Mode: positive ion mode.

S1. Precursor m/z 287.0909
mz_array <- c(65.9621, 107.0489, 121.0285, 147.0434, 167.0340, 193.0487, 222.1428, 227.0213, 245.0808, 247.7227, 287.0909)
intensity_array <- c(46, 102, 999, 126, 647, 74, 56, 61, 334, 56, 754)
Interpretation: C16H15O5+; most likely C16H14O5 as [M+H]+. No structure assigned. (p = 0.93). tR 3.2 min.
Annotated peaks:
- 107.0489 = C7H7O+ (C9H8O4 lost)
- 121.0285 = C7H5O2+ (C9H10O3 lost)
- 147.0434 = C9H7O2+ (C7H8O3 lost)
- 167.0340 = C8H7O4+ (C8H8O lost)
- 193.0487 = C10H9O4+ (C6H6O lost)
- 245.0808 = C14H13O4+ (C2H2O lost)
- 287.0909 = C16H15O5+ (precursor)
Ranked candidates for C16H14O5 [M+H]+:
- licochalcone B, COc1c(C=CC(=O)c2ccc(O)cc2)ccc(O)c1O, p=0.30
- COc1cc(O)cc(O)c1C=CC(=O)c1ccc(O)cc1, p=0.16
- COc1cc(O)c(O)cc1C=CC(=O)c1ccc(O)cc1, p=0.03
- other, p=0.51

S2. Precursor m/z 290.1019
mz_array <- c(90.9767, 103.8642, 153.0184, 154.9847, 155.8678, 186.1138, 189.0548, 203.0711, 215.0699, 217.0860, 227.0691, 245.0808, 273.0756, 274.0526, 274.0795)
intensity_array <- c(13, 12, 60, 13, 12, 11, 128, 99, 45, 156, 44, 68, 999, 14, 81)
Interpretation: C15H16NO5+; most likely C15H12O5 as [M+NH4]+. No structure assigned. (p = 0.95). tR 3.3 min.
Annotated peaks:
- 153.0184 = C7H5O4+ (C8H11NO lost)
- 189.0548 = C11H9O3+ (C4H7NO2 lost)
- 203.0711 = C12H11O3+ (C3H5NO2 lost)
- 215.0699 = C13H11O3+ (C2H5NO2 lost)
- 217.0860 = C13H13O3+ (C2H3NO2 lost)
- 245.0808 = C14H13O4+ (CH3NO lost)
- 273.0756 = C15H13O5+ (NH3 lost)
Ranked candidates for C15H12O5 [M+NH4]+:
- 7-methoxy-8-(3-methyl-5-oxo-2H-furan-4-yl)chromen-2-one, COc1ccc2ccc(=O)oc2c1C1=C(C)COC1=O, p=0.39
- 7-methoxy-8-(4-methyl-5-oxo-2H-furan-3-yl)chromen-2-one, COc1ccc2ccc(=O)oc2c1C1=C(C)C(=O)OC1, p=0.18
- 7-methoxy-6-(4-methyl-5-oxo-2H-furan-2-yl)chromen-2-one, COc1cc2oc(=O)ccc2cc1C1C=C(C)C(=O)O1, p=0.04
- other, p=0.39

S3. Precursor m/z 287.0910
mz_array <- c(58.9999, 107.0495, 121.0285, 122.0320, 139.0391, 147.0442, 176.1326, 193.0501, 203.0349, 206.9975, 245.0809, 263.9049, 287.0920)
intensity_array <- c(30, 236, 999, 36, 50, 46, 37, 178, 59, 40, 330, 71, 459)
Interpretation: licochalcone B, C16H14O5, [M+H]+, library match (level 2). SMILES COc1c(C=CC(=O)c2ccc(O)cc2)ccc(O)c1O. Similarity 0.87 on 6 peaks. tR 3.6 min.
Annotated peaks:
- 107.0495 = C7H7O+ (C9H8O4 lost)
- 121.0285 = C7H5O2+ from *C(=O)c1ccc(O)cc1
- 139.0391 = C7H7O3+ from *c1ccc(O)c(O)c1OC
- 147.0442 = C9H7O2+ coumaroyl acylium
- 193.0501 = C10H9O4+ from *C(=O)C=Cc1ccc(O)c(O)c1OC
- 245.0809 = C14H13O4+ (C2H2O lost)
- 287.0920 = C16H15O5+ (precursor)

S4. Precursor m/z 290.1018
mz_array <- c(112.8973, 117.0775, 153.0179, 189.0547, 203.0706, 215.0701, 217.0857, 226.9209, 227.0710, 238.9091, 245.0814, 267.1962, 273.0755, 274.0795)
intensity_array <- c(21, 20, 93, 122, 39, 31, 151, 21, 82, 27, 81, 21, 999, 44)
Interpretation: C15H16NO5+; most likely C15H12O5 as [M+NH4]+. No structure assigned. Likely class: Coumarins and derivatives. (p = 0.95). tR 3.1 min.
Annotated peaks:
- 153.0179 = C7H5O4+ (C8H11NO lost)
- 189.0547 = C11H9O3+ (C4H7NO2 lost)
- 217.0857 = C13H13O3+ (C2H3NO2 lost)
- 227.0710 = C14H11O3+ (CH5NO2 lost)
- 245.0814 = C14H13O4+ (CH3NO lost)
- 273.0755 = C15H13O5+ (NH3 lost)
Ranked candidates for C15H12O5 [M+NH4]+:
- 7-methoxy-8-(3-methyl-5-oxo-2H-furan-4-yl)chromen-2-one, COc1ccc2ccc(=O)oc2c1C1=C(C)COC1=O, p=0.39
- 7-methoxy-8-(4-methyl-5-oxo-2H-furan-3-yl)chromen-2-one, COc1ccc2ccc(=O)oc2c1C1=C(C)C(=O)OC1, p=0.18
- 7-methoxy-6-(4-methyl-5-oxo-2H-furan-2-yl)chromen-2-one, COc1cc2oc(=O)ccc2cc1C1C=C(C)C(=O)O1, p=0.04
- other, p=0.39

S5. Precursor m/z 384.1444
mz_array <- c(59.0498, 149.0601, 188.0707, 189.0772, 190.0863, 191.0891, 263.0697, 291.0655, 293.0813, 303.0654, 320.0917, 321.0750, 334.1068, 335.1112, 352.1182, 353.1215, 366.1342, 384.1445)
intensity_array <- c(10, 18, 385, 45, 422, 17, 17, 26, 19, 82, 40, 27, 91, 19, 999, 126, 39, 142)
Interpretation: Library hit: Rhoeadine; C21H21NO6; [M+H]+; COC1OC2c3cc4c(cc3CCN(C)C2c2ccc3c(c21)OCO3)OCO4. A positional isomer or stereoisomer could give the same spectrum. Belongs to Alkaloids and derivatives > Rhoeadine alkaloids. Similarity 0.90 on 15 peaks. tR 3.0 min.
Annotated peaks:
- 149.0601 = C9H9O2+
- 188.0707 = C11H10NO2+ (C10H12O4 lost)
- 190.0863 = C11H12NO2+ (C10H10O4 lost)
- 263.0697 = C17H11O3+ (C4H11NO3 lost)
- 291.0655 = C18H11O4+ (C3H11NO2 lost)
- 293.0813 = C18H13O4+ (C3H9NO2 lost)
- 303.0654 = C19H11O4+ (C2H11NO2 lost)
- 320.0917 = C19H14NO4+ (C2H8O2 lost)
- 334.1068 = C20H16NO4+ (CH6O2 lost)
- 352.1182 = C20H18NO5+ (CH4O lost)
- 366.1342 = C21H20NO5+ (H2O lost)
- 384.1445 = C21H22NO6+ (precursor)

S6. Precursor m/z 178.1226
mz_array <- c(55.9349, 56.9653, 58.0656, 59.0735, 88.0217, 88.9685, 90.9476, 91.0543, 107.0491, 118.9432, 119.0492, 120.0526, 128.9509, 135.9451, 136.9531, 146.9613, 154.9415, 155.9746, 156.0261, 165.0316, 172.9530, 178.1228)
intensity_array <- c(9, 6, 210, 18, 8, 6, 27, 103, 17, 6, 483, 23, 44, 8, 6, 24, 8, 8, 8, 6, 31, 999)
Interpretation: Composition C11H16NO+; not identified further. (p = 1.00). tR 3.5 min.
Annotated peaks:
- 58.0656 = C3H8N+ (C8H8O lost)
- 91.0543 = C7H7+ (C4H9NO lost)
- 119.0492 = C8H7O+ (C3H9N lost)
- 178.1228 = C11H16NO+ (precursor)
Ranked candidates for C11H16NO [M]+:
- (3-formylphenyl)methyl-trimethylazanium, C[N+](C)(C)Cc1cccc(C=O)c1, p=0.18
- (2-formylphenyl)methyl-trimethylazanium, C[N+](C)(C)Cc1ccccc1C=O, p=0.18
- trimethyl(phenacyl)azanium, C[N+](C)(C)CC(=O)c1ccccc1, p=0.16
- (4-formylphenyl)methyl-trimethylazanium, C[N+](C)(C)Cc1ccc(C=O)cc1, p=0.04
- other, p=0.44

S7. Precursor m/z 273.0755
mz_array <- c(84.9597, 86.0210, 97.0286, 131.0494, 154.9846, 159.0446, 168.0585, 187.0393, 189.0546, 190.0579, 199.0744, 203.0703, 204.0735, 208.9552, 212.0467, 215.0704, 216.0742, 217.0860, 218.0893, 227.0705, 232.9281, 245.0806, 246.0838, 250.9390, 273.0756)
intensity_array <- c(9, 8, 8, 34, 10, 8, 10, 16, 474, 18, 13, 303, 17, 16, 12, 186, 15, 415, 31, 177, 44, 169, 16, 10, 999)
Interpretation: [M+H]+ of 7-methoxy-8-(3-methyl-5-oxo-2H-furan-4-yl)chromen-2-one (C15H12O5); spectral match. COc1ccc2ccc(=O)oc2c1C1=C(C)COC1=O. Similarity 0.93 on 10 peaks. Possibly an in-source product of S2. tR 3.3 min.
Annotated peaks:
- 131.0494 = C9H7O+ (C6H6O4 lost)
- 159.0446 = C10H7O2+ (C5H6O3 lost)
- 187.0393 = C11H7O3+ (C4H6O2 lost)
- 189.0546 = C11H9O3+ (C4H4O2 lost)
- 203.0703 = C12H11O3+ (C3H2O2 lost)
- 215.0704 = C13H11O3+ (C2H2O2 lost)
- 217.0860 = C13H13O3+ (C2O2 lost)
- 227.0705 = C14H11O3+ (CH2O2 lost)
- 245.0806 = C14H13O4+ (CO lost)
- 273.0756 = C15H13O5+ (precursor)

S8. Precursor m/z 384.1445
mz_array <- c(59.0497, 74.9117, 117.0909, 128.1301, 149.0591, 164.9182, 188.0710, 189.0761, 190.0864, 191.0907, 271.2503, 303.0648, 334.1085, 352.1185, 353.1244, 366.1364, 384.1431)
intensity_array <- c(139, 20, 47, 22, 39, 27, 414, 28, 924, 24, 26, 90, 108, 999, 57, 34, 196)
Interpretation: [M+H]+ of C21H21NO6. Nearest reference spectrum Rhoeadine, COC1OC2c3cc4c(cc3CCN(C)C2c2ccc3c(c21)OCO3)OCO4; the fit is partial, so an isomer is as likely. (Alkaloids and derivatives > Rhoeadine alkaloids). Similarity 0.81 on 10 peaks. tR 3.2 min.
Annotated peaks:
- 149.0591 = C9H9O2+
- 188.0710 = C11H10NO2+ (C10H12O4 lost)
- 190.0864 = C11H12NO2+ (C10H10O4 lost)
- 303.0648 = C19H11O4+ (C2H11NO2 lost)
- 334.1085 = C20H16NO4+ (CH6O2 lost)
- 352.1185 = C20H18NO5+ (CH4O lost)
- 384.1431 = C21H22NO6+ (precursor)

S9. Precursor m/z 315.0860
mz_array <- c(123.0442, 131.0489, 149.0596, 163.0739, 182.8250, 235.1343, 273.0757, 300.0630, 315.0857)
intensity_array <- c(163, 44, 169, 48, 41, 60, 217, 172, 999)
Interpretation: Best ion formula, uncertain: C17H15O6+. (p = 0.89). tR 3.6 min.
Annotated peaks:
- 123.0442 = C7H7O2+ (C10H8O4 lost)
- 131.0489 = C9H7O+ (C8H8O5 lost)
- 149.0596 = C9H9O2+ (C8H6O4 lost)
- 273.0757 = C15H13O5+ (C2H2O lost)
- 300.0630 = C16H12O6+•
- 315.0857 = C17H15O6+ (precursor)

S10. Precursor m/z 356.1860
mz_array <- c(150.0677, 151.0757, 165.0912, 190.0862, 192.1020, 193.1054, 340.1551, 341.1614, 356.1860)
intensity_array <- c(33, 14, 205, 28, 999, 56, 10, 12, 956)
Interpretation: C21H25NO4, seen as [M+H]+. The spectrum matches Tetrahydropalmatine, COc1cc2c(cc1OC)C1Cc3ccc(OC)c(OC)c3CN1CC2 (MSI level 2). Class: Protoberberine alkaloids and derivatives. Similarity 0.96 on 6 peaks. tR 3.2 min.
Annotated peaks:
- 151.0757 = C9H11O2+
- 165.0912 = C10H13O2+ (C11H13NO2 lost)
- 190.0862 = C11H12NO2+ (C10H14O2 lost)
- 192.1020 = C11H14NO2+ (C10H12O2 lost)
- 340.1551 = C20H22NO4+ (CH4 lost)
- 356.1860 = C21H26NO4+ (precursor)

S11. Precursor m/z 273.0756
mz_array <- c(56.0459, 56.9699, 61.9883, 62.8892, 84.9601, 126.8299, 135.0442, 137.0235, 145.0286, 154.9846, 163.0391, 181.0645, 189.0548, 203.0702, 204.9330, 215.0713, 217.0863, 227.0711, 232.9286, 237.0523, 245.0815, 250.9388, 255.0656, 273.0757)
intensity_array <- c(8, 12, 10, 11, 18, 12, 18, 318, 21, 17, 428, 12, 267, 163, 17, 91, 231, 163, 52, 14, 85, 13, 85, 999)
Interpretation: Composition C15H13O5+; not identified further. (p = 1.00). tR 3.1 min.
Annotated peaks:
- 135.0442 = C8H7O2+ (C7H6O3 lost)
- 137.0235 = C7H5O3+ (C8H8O2 lost)
- 145.0286 = C9H5O2+ (C6H8O3 lost)
- 163.0391 = C9H7O3+ (C6H6O2 lost)
- 189.0548 = C11H9O3+ (C4H4O2 lost)
- 203.0702 = C12H11O3+ (C3H2O2 lost)
- 215.0713 = C13H11O3+ (C2H2O2 lost)
- 217.0863 = C13H13O3+ (C2O2 lost)
- 227.0711 = C14H11O3+ (CH2O2 lost)
- 245.0815 = C14H13O4+ (CO lost)
- 255.0656 = C15H11O4+ (H2O lost)
- 273.0757 = C15H13O5+ (precursor)

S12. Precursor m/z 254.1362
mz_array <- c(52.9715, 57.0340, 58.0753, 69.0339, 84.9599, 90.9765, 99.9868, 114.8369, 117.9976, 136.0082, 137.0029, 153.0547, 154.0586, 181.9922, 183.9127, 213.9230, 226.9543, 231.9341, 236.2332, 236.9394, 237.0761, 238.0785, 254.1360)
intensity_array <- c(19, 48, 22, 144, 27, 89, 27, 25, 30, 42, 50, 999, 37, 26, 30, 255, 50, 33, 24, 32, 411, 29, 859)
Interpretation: C11H21NNaO4+; most likely C11H21NO4 as [M+Na]+. No structure assigned. Likely class: Carboxylic acids and derivatives. This ion alone may not settle the call. (p = 0.92). tR 3.6 min.
Annotated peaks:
- 57.0340 = C3H5O+ (C8H16NNaO3 lost)
- 69.0339 = C4H5O+ (C7H16NNaO3 lost)
- 153.0547 = C8H9O3+ (C3H12NNaO lost)
- 254.1360 = C11H21NNaO4+ (precursor)

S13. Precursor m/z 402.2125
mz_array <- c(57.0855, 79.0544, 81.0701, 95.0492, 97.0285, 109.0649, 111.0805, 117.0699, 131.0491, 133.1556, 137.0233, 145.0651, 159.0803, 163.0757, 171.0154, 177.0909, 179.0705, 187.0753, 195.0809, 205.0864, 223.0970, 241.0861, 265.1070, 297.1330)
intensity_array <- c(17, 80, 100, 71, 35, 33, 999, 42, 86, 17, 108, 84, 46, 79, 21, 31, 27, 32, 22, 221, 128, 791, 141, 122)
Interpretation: C19H32NO8+; most likely C19H28O8 as [M+NH4]+. No structure assigned. Likely class: Carboxylic acids and derivatives. (p = 0.99). tR 3.4 min.
Annotated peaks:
- 79.0544 = C6H7+
- 81.0701 = C6H9+
- 95.0492 = C6H7O+
- 111.0805 = C7H11O+
- 117.0699 = C9H9+
- 131.0491 = C9H7O+
- 137.0233 = C7H5O3+
- 145.0651 = C10H9O+
- 159.0803 = C11H11O+
- 163.0757 = C10H11O2+
- 205.0864 = C12H13O3+ (C7H19NO5 lost)
- 223.0970 = C12H15O4+ (C7H17NO4 lost)
- 297.1330 = C15H21O6+ (C4H11NO2 lost)
Ranked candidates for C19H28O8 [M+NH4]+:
- CCCC(=O)OC(C=CC(OC)C(O)C1CC=CC(=O)O1)C(C)OC(C)=O (in silico), p=0.17
- CCCC(=O)OC(C)C(C=CC(OC)C(O)C1CC=CC(=O)O1)OC(C)=O (in silico), p=0.03
- other, p=0.80

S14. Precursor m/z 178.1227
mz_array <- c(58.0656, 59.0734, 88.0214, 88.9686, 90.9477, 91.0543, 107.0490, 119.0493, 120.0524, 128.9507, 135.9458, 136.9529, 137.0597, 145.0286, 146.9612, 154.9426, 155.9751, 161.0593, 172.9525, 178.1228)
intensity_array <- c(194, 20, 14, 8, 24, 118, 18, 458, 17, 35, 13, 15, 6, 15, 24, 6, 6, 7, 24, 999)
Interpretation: Composition C11H16NO+; not identified further. (p = 1.00). tR 3.2 min.
Annotated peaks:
- 58.0656 = C3H8N+ (C8H8O lost)
- 91.0543 = C7H7+ (C4H9NO lost)
- 119.0493 = C8H7O+ (C3H9N lost)
- 178.1228 = C11H16NO+ (precursor)
Ranked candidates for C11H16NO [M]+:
- (3-formylphenyl)methyl-trimethylazanium, C[N+](C)(C)Cc1cccc(C=O)c1, p=0.34
- (2-formylphenyl)methyl-trimethylazanium, C[N+](C)(C)Cc1ccccc1C=O, p=0.27
- trimethyl(phenacyl)azanium, C[N+](C)(C)CC(=O)c1ccccc1, p=0.16
- (4-formylphenyl)methyl-trimethylazanium, C[N+](C)(C)Cc1ccc(C=O)cc1, p=0.04
- other, p=0.19

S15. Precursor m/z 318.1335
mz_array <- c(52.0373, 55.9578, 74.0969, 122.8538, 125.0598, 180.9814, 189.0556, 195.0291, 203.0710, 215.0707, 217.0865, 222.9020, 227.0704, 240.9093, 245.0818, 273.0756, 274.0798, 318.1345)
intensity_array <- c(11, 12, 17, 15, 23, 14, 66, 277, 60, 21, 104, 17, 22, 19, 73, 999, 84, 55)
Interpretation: Composition C17H20NO5+; not identified further. (p = 0.99). tR 3.4 min.
Annotated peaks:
- 189.0556 = C11H9O3+ (C6H11NO2 lost)
- 195.0291 = C9H7O5+ (C8H13N lost)
- 203.0710 = C12H11O3+ (C5H9NO2 lost)
- 217.0865 = C13H13O3+ (C4H7NO2 lost)
- 245.0818 = C14H13O4+ (C3H7NO lost)
- 273.0756 = C15H13O5+ (C2H7N lost)
- 318.1345 = C17H20NO5+ (precursor)

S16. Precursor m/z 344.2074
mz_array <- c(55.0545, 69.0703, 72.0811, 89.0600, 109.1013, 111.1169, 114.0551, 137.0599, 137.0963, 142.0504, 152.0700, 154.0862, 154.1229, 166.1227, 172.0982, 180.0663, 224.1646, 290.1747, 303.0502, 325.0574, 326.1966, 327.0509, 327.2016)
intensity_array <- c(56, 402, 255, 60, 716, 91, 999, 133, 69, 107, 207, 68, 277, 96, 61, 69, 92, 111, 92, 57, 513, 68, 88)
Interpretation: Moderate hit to 3-hydroxy-6-[[(E)-3-hydroxy-2,4-dimethylhept-4-enoyl]amino]-2,4-dimethyl-5-oxohexanoic acid, CCC=C(C)C(O)C(C)C(=O)NCC(=O)C(C)C(O)C(C)C(=O)O; C17H29NO6 as [M+H]+. The formula is firmer than the structure. Compound class: Organic acids and derivatives > Hydroxy acids and derivatives. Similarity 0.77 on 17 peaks. tR 3.5 min.
Annotated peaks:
- 69.0703 = C5H9+
- 89.0600 = C4H9O2+
- 109.1013 = C8H13+
- 111.1169 = C8H15+
- 114.0551 = C5H8NO2+
- 137.0599 = C8H9O2+
- 137.0963 = C9H13O+
- 142.0504 = C6H8NO3+
- 152.0700 = C8H10NO2+ (C9H20O4 lost)
- 154.0862 = C8H12NO2+ (C9H18O4 lost)
- 154.1229 = C9H16NO+ (C8H14O5 lost)
- 166.1227 = C10H16NO+ (C7H14O5 lost)
- 180.0663 = C9H10NO3+ (C8H20O3 lost)
- 224.1646 = C13H22NO2+ (C4H8O4 lost)
- 290.1747 = C17H24NO3+ (3 H2O lost)
- 326.1966 = C17H28NO5+ (H2O lost)

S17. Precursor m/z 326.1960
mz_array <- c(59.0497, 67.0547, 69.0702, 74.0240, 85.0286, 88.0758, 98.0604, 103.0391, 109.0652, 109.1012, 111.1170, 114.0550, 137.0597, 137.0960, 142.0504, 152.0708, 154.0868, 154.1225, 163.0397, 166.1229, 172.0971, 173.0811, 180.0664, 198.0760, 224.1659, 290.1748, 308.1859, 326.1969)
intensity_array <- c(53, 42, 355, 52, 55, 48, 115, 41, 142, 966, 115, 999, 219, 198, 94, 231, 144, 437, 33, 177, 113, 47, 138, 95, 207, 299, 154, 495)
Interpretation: Composition C17H28NO5+; not identified further. (p = 1.00). tR 3.4 min.
Annotated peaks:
- 59.0497 = C3H7O+
- 67.0547 = C5H7+
- 69.0702 = C5H9+
- 74.0240 = C2H4NO2+
- 85.0286 = C4H5O2+
- 88.0758 = C4H10NO+
- 98.0604 = C5H8NO+
- 103.0391 = C4H7O3+
- 109.0652 = C7H9O+
- 109.1012 = C8H13+
- 111.1170 = C8H15+
- 114.0550 = C5H8NO2+
- 137.0597 = C8H9O2+ (C9H19NO3 lost)
- 137.0960 = C9H13O+ (C8H15NO4 lost)
- 142.0504 = C6H8NO3+ (C11H20O2 lost)
- 152.0708 = C8H10NO2+ (C9H18O3 lost)
- 154.0868 = C8H12NO2+ (C9H16O3 lost)
- 154.1225 = C9H16NO+ (C8H12O4 lost)
- 166.1229 = C10H16NO+ (C7H12O4 lost)
- 172.0971 = C8H14NO3+ (C9H14O2 lost)
- 173.0811 = C8H13O4+ (C9H15NO lost)
- 180.0664 = C9H10NO3+ (C8H18O2 lost)
- 198.0760 = C9H12NO4+ (C8H16O lost)
- 290.1748 = C17H24NO3+ (2 H2O lost)
- 308.1859 = C17H26NO4+ (H2O lost)
- 326.1969 = C17H28NO5+ (precursor)

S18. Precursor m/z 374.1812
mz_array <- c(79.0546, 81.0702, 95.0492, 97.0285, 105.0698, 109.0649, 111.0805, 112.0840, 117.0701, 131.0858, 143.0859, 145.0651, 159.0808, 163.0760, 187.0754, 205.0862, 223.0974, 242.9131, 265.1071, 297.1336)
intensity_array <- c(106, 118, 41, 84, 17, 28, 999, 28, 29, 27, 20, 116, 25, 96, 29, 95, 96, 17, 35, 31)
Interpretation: C17H24O8, [M+NH4]+: [(E)-3-acetyloxy-7-hydroxy-6-methoxy-7-(6-oxo-2,3-dihydropyran-2-yl)hept-4-en-2-yl] acetate or an isomer (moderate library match). O(C(C)=O)C(C=CC(OC)C(O)C1CC=CC(=O)O1)C(C)OC(C)=O. Belongs to Organic acids and derivatives > Carboxylic acids and derivatives. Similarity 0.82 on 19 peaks. tR 3.1 min.
Annotated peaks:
- 79.0546 = C6H7+
- 81.0702 = C6H9+
- 95.0492 = C6H7O+
- 97.0285 = C5H5O2+
- 105.0698 = C8H9+
- 109.0649 = C7H9O+
- 111.0805 = C7H11O+
- 117.0701 = C9H9+
- 131.0858 = C10H11+
- 143.0859 = C11H11+
- 145.0651 = C10H9O+
- 159.0808 = C11H11O+
- 163.0760 = C10H11O2+
- 187.0754 = C12H11O2+ (C5H17NO6 lost)
- 205.0862 = C12H13O3+ (C5H15NO5 lost)
- 223.0974 = C12H15O4+ (C5H13NO4 lost)
- 265.1071 = C14H17O5+ (C3H11NO3 lost)
- 297.1336 = C15H21O6+ (C2H7NO2 lost)

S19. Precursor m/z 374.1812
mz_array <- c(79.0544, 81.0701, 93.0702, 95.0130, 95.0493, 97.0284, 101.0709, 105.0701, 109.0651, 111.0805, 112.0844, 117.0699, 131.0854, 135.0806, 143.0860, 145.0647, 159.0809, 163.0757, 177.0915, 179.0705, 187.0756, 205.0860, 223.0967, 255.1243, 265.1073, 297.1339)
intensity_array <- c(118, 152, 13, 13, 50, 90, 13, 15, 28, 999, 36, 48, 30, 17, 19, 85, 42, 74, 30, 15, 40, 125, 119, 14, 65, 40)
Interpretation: C17H24O8, seen as [M+NH4]+. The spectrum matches [(E)-3-acetyloxy-7-hydroxy-6-methoxy-7-(6-oxo-2,3-dihydropyran-2-yl)hept-4-en-2-yl] acetate, C(C)(=O)OC(C=CC(OC)C(O)C1CC=CC(=O)O1)C(C)OC(C)=O (MSI level 2). Compound class: Carboxylic acids and derivatives. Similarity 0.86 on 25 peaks. tR 3.3 min.
Annotated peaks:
- 79.0544 = C6H7+
- 81.0701 = C6H9+
- 93.0702 = C7H9+
- 95.0130 = C5H3O2+
- 95.0493 = C6H7O+
- 97.0284 = C5H5O2+ from *C1CC=CC(=O)O1
- 105.0701 = C8H9+
- 109.0651 = C7H9O+
- 111.0805 = C7H11O+
- 117.0699 = C9H9+
- 131.0854 = C10H11+
- 135.0806 = C9H11O+
- 143.0860 = C11H11+
- 145.0647 = C10H9O+
- 159.0809 = C11H11O+
- 163.0757 = C10H11O2+
- 177.0915 = C11H13O2+ (C6H15NO6 lost)
- 179.0705 = C10H11O3+ (C7H17NO5 lost)
- 187.0756 = C12H11O2+ (C5H17NO6 lost)
- 205.0860 = C12H13O3+ (C5H15NO5 lost)
- 223.0967 = C12H15O4+ (C5H13NO4 lost)
- 265.1073 = C14H17O5+ (C3H11NO3 lost)
- 297.1339 = C15H21O6+ (C2H7NO2 lost)

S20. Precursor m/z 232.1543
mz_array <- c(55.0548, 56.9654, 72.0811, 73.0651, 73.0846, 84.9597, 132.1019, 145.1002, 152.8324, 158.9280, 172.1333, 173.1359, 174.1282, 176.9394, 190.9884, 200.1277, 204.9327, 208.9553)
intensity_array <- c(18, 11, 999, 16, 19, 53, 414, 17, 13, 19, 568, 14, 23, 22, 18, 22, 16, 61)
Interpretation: [M+H]+, C11H21NO4, COC(=O)C(NC(=O)C(O)C(C)C)C(C)C, methyl 2-[(2-hydroxy-3-methylbutanoyl)amino]-3-methylbutanoate [IIN-based: Match] [level 2]. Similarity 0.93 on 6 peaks. tR 3.4 min.
Annotated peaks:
- 55.0548 = C4H7+ (C7H15NO4 lost)
- 72.0811 = C4H10N+ valine immonium
- 73.0651 = C4H9O+ from *C(O)C(C)C
- 132.1019 = C6H14NO2+ from *NC(C(=O)OC)C(C)C
- 172.1333 = C9H18NO2+ from *C(NC(=O)C(O)C(C)C)C(C)C
- 200.1277 = C10H18NO3+ (CH4O lost)

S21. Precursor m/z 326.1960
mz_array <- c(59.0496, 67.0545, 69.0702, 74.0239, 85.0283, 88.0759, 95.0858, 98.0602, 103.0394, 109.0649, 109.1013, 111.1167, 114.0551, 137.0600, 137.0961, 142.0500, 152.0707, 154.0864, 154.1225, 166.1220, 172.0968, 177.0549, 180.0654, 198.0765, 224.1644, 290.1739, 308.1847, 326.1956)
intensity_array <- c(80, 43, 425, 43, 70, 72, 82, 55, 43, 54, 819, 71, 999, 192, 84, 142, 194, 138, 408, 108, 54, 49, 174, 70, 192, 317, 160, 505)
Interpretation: Composition C17H28NO5+; not identified further. (p = 1.00). tR 3.2 min.
Annotated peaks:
- 59.0496 = C3H7O+
- 67.0545 = C5H7+
- 69.0702 = C5H9+
- 74.0239 = C2H4NO2+
- 85.0283 = C4H5O2+
- 88.0759 = C4H10NO+
- 95.0858 = C7H11+
- 98.0602 = C5H8NO+
- 103.0394 = C4H7O3+
- 109.0649 = C7H9O+
- 109.1013 = C8H13+
- 111.1167 = C8H15+
- 114.0551 = C5H8NO2+
- 137.0600 = C8H9O2+ (C9H19NO3 lost)
- 137.0961 = C9H13O+ (C8H15NO4 lost)
- 142.0500 = C6H8NO3+ (C11H20O2 lost)
- 152.0707 = C8H10NO2+ (C9H18O3 lost)
- 154.0864 = C8H12NO2+ (C9H16O3 lost)
- 154.1225 = C9H16NO+ (C8H12O4 lost)
- 166.1220 = C10H16NO+ (C7H12O4 lost)
- 172.0968 = C8H14NO3+ (C9H14O2 lost)
- 177.0549 = C10H9O3+ (C7H19NO2 lost)
- 180.0654 = C9H10NO3+ (C8H18O2 lost)
- 198.0765 = C9H12NO4+ (C8H16O lost)
- 224.1644 = C13H22NO2+ (C4H6O3 lost)
- 308.1847 = C17H26NO4+ (H2O lost)
- 326.1956 = C17H28NO5+ (precursor)

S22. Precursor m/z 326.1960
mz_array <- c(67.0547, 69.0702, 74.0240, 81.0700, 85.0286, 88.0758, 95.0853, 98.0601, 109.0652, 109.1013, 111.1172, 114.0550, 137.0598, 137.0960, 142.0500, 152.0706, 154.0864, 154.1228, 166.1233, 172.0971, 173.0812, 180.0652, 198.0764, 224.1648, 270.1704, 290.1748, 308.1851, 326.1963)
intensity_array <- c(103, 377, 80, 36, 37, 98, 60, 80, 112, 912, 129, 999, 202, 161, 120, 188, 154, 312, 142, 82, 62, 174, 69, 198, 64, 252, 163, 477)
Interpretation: Composition C17H28NO5+; not identified further. (p = 1.00). tR 3.5 min.
Annotated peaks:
- 67.0547 = C5H7+
- 69.0702 = C5H9+
- 74.0240 = C2H4NO2+
- 88.0758 = C4H10NO+
- 95.0853 = C7H11+
- 98.0601 = C5H8NO+
- 109.0652 = C7H9O+
- 109.1013 = C8H13+
- 111.1172 = C8H15+
- 114.0550 = C5H8NO2+
- 137.0598 = C8H9O2+ (C9H19NO3 lost)
- 137.0960 = C9H13O+ (C8H15NO4 lost)
- 142.0500 = C6H8NO3+ (C11H20O2 lost)
- 152.0706 = C8H10NO2+ (C9H18O3 lost)
- 154.0864 = C8H12NO2+ (C9H16O3 lost)
- 154.1228 = C9H16NO+ (C8H12O4 lost)
- 166.1233 = C10H16NO+ (C7H12O4 lost)
- 172.0971 = C8H14NO3+ (C9H14O2 lost)
- 173.0812 = C8H13O4+ (C9H15NO lost)
- 180.0652 = C9H10NO3+ (C8H18O2 lost)
- 198.0764 = C9H12NO4+ (C8H16O lost)
- 224.1648 = C13H22NO2+ (C4H6O3 lost)
- 270.1704 = C14H24NO4+ (C3H4O lost)
- 290.1748 = C17H24NO3+ (2 H2O lost)
- 308.1851 = C17H26NO4+ (H2O lost)
- 326.1963 = C17H28NO5+ (precursor)

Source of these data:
MS platform: Q-Exactive plus
This injection: method: MS1 resolution 35K, TOP4; dose: concentration level 2; material: NIH standard mixture; run type: standard
Title: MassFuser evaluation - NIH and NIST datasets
